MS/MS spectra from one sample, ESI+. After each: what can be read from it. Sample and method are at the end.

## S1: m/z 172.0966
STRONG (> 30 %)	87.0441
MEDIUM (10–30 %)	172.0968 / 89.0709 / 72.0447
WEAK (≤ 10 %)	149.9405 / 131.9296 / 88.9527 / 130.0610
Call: Ion formula C8H14NO3+; adduct and structure open. RT 7.7 min.

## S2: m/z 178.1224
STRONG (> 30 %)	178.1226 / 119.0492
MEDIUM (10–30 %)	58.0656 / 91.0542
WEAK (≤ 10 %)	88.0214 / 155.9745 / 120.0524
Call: Ion formula C11H16NO+; adduct and structure open. Likely class: Benzene and substituted derivatives. RT 7.8 min.
Chance of each structure for C11H16NO [M]+: (3-formylphenyl)methyl-trimethylazanium, C[N+](C)(C)Cc1cccc(C=O)c1, p=0.34 | (2-formylphenyl)methyl-trimethylazanium, C[N+](C)(C)Cc1ccccc1C=O, p=0.27 | trimethyl(phenacyl)azanium, C[N+](C)(C)CC(=O)c1ccccc1, p=0.16 | (4-formylphenyl)methyl-trimethylazanium, C[N+](C)(C)Cc1ccc(C=O)cc1, p=0.04 | something else, p=0.19

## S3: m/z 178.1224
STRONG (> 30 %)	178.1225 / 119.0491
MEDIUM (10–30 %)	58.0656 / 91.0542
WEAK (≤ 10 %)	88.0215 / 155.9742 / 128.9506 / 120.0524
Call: Ion formula C11H16NO+; adduct and structure open. Likely class: Benzene and substituted derivatives. RT 8.0 min.
Chance of each structure for C11H16NO [M]+: (3-formylphenyl)methyl-trimethylazanium, C[N+](C)(C)Cc1cccc(C=O)c1, p=0.34 | (2-formylphenyl)methyl-trimethylazanium, C[N+](C)(C)Cc1ccccc1C=O, p=0.27 | trimethyl(phenacyl)azanium, C[N+](C)(C)CC(=O)c1ccccc1, p=0.16 | (4-formylphenyl)methyl-trimethylazanium, C[N+](C)(C)Cc1ccc(C=O)cc1, p=0.04 | something else, p=0.19

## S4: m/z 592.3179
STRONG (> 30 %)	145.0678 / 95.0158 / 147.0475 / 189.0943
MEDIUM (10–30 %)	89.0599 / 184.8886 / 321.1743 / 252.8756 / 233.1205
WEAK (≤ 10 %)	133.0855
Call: No confident match or formula. RT 8.0 min.

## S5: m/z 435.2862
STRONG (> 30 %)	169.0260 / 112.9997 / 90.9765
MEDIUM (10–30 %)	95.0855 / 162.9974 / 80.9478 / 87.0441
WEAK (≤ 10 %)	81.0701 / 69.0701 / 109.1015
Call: Ion C22H44O6P+, likely [M+H]+ of C22H43O6P; structure open. RT 7.9 min.
Chance of each structure for C22H43O6P [M+H]+: CCCCCCCCC=CCCCCCCC=COCC(O)COP(=O)(O)OC (in silico), p=0.15 | something else, p=0.85

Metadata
Organism or sample type: Mus musculus
Acquired on: Q Exactive
Study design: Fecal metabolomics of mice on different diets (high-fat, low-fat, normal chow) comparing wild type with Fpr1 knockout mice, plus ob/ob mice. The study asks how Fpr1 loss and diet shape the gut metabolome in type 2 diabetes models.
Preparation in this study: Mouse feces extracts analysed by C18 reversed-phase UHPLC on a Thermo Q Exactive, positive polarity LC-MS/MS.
Medium: normal chow diet
Genotype: ob/ob leptin-deficient
Material: feces
Study: SEED - Fpr1
